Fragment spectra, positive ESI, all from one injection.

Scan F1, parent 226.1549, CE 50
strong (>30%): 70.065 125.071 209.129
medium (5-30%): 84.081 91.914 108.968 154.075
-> Likely formula C11H19N3O2 ([M+H]+, ion C11H20N3O2+). Likely class: Carboxylic acids and derivatives. Retention 17.5 min.
Structure candidates for C11H19N3O2 [M+H]+, most likely first: NCCCCC1NC(=O)C2CCCN2C1=O (0.30); none of these (0.70)
Peak assignments: 70.065 C4H8N+ (loss of C7H12N2O2); 84.081 C5H10N+ (loss of C6H10N2O2); 125.071 C6H9N2O+ (loss of C5H11NO); 209.129 C11H17N2O2+ (loss of NH3)

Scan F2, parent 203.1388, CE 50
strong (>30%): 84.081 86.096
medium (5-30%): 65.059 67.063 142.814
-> Composition C9H19N2O3+; not identified further. Retention 17.5 min.
Structure candidates for C9H18N2O3 [M+H]+, most likely first: Leu-ala, CC(C)CC(N)C(=O)NC(C)C(=O)O (0.09); Ala-Ile, CCC(C)C(NC(=O)C(C)N)C(=O)O (0.04); H-ile-ala-oh, CCC(C)C(N)C(=O)NC(C)C(=O)O (0.03); none of these (0.84)
Peak assignments: 84.081 C5H10N+ (loss of C4H9NO3); 86.096 C5H12N+ (loss of C4H7NO3)

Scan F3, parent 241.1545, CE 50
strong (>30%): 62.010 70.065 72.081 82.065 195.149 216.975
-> Composition C12H21N2O3+; not identified further. Retention 17.5 min.
Peak assignments: 70.065 C4H8N+ (loss of C8H13NO3); 72.081 C4H10N+ (loss of C8H11NO3); 82.065 C5H8N+ (loss of C7H13NO3); 195.149 C11H19N2O+ (loss of CH2O2)

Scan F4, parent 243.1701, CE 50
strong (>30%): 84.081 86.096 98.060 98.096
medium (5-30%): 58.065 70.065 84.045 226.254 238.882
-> Composition C12H23N2O3+; not identified further. Retention 17.5 min.
Peak assignments: 58.065 C3H8N+ (loss of C9H15NO3); 70.065 C4H8N+ (loss of C8H15NO3); 84.045 C4H6NO+ (loss of C8H17NO2); 84.081 C5H10N+ (loss of C7H13NO3); 86.096 C5H12N+ (loss of C7H11NO3); 98.060 C5H8NO+ (loss of C7H15NO2); 98.096 C6H12N+ (loss of C6H11NO3)

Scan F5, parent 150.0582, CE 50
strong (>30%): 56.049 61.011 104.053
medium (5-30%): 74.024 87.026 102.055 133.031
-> [M+H]+, C5H11NO2S, CSCCC(N)C(=O)O, Methionine [level 2]. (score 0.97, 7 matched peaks). Retention 17.5 min.
Peak assignments: 56.049 C3H6N+ (loss of C2H6O2S); 61.011 C2H5S+ (loss of C3H7NO2); 74.024 C2H4NO2+ (loss of C3H8S); 87.026 C4H7S+ (loss of CH5NO2); 102.055 C4H8NO2+ (loss of CH4S); 104.053 C4H10NS+ (loss of CH2O2); 133.031 C5H9O2S+ (loss of NH3)

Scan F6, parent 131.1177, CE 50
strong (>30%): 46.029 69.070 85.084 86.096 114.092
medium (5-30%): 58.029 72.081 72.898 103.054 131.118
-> Likely formula C6H14N2O ([M+H]+, ion C6H15N2O+). Likely class: Carboxylic acids and derivatives. Retention 17.5 min.
Structure candidates for C6H14N2O [M+H]+, most likely first: N-(5-aminopentyl)formamide, NCCCCCNC=O (0.45); none of these (0.55)
Peak assignments: 46.029 CH4NO+ (loss of C5H11N); 58.029 C2H4NO+ (loss of C4H11N); 69.070 C5H9+ (loss of CH6N2O); 72.081 C4H10N+ (loss of C2H5NO); 86.096 C5H12N+ (loss of CH3NO); 114.092 C6H12NO+ (loss of NH3); 131.118 C6H15N2O+ precursor

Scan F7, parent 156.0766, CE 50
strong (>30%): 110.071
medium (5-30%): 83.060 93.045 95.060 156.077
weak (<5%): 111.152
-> Composition C6H10N3O2+; not identified further. Likely class: Carboxylic acids and derivatives. Retention 17.5 min.
Peak assignments: 83.060 C4H7N2+ (loss of C2H3NO2); 93.045 C5H5N2+ (loss of CH5NO2); 95.060 C5H7N2+ (loss of CH3NO2); 110.071 C5H8N3+ (loss of CH2O2); 156.077 C6H10N3O2+ precursor

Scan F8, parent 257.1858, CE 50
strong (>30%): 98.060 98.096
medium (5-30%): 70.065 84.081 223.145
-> Composition C13H25N2O3+; not identified further. Retention 17.5 min.
Peak assignments: 70.065 C4H8N+ (loss of C9H17NO3); 84.081 C5H10N+ (loss of C8H15NO3); 98.060 C5H8NO+ (loss of C8H17NO2); 98.096 C6H12N+ (loss of C7H13NO3)

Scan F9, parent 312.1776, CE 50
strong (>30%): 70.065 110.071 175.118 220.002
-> Likely formula C12H21N7O3 ([M+H]+, ion C12H22N7O3+). Retention 17.5 min.
Structure candidates for C12H21N7O3 [M+H]+, most likely first: histidylarginine, NC(N)=NCCCC(NC(=O)C(N)Cc1cnc[nH]1)C(=O)O (0.21); arginylhistidine, N=C(N)NCCCC(N)C(=O)NC(Cc1cnc[nH]1)C(=O)O (0.15); NC(N)=NCCCC(N)C(=O)n1cnc(CC(N)C(=O)O)c1 (0.04); none of these (0.60)
Peak assignments: 70.065 C4H8N+; 110.071 C5H8N3+; 175.118 C6H15N4O2+ (loss of C6H7N3O)

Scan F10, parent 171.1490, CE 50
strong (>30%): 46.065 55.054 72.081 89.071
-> Likely formula C9H18N2O ([M+H]+, ion C9H19N2O+). Retention 17.5 min.
Structure candidates for C9H18N2O [M+H]+, most likely first: 1-Cyclohexyl-3-ethylurea, CCNC(=O)NC1CCCCC1 (0.42); CC(C)C(N)C(=O)N1CCCC1 (0.03); none of these (0.55)
Peak assignments: 46.065 C2H8N+ (loss of C7H11NO); 55.054 C4H7+ (loss of C5H12N2O); 72.081 C4H10N+ (loss of C5H9NO); 89.071 C3H9N2O+ (loss of C6H10)

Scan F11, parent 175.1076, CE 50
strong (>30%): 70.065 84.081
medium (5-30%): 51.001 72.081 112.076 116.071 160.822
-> Composition C7H15N2O3+; not identified further. Likely class: Carboxylic acids and derivatives. Retention 17.5 min.
Structure candidates for C7H14N2O3 [M+H]+, most likely first: N-epsilon-Formyl-L-lysine, NC(CCCCNC=O)C(=O)O (0.19); none of these (0.81)
Peak assignments: 70.065 C4H8N+ (loss of C3H7NO3); 72.081 C4H10N+ (loss of C3H5NO3); 84.081 C5H10N+ (loss of C2H5NO3); 112.076 C6H10NO+ (loss of CH5NO2); 116.071 C5H10NO2+ (loss of C2H5NO)

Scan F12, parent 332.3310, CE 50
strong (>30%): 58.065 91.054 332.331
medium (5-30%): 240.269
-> Composition C23H42N+; not identified further. Likely class: Benzene and substituted derivatives. Retention 17.5 min.
Peak assignments: 58.065 C3H8N+; 91.054 C7H7+; 240.269 C16H34N+ (loss of C7H8); 332.331 C23H42N+ precursor

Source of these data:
Source: Escherichia coli
Instrument: Thermo Orbitrap Exploris 240
Time: 2 h
Strain: clinical isolate
Treatment: untreated growth control
Material: culture supernatant
Sample metadata: timepoint: 2h
Data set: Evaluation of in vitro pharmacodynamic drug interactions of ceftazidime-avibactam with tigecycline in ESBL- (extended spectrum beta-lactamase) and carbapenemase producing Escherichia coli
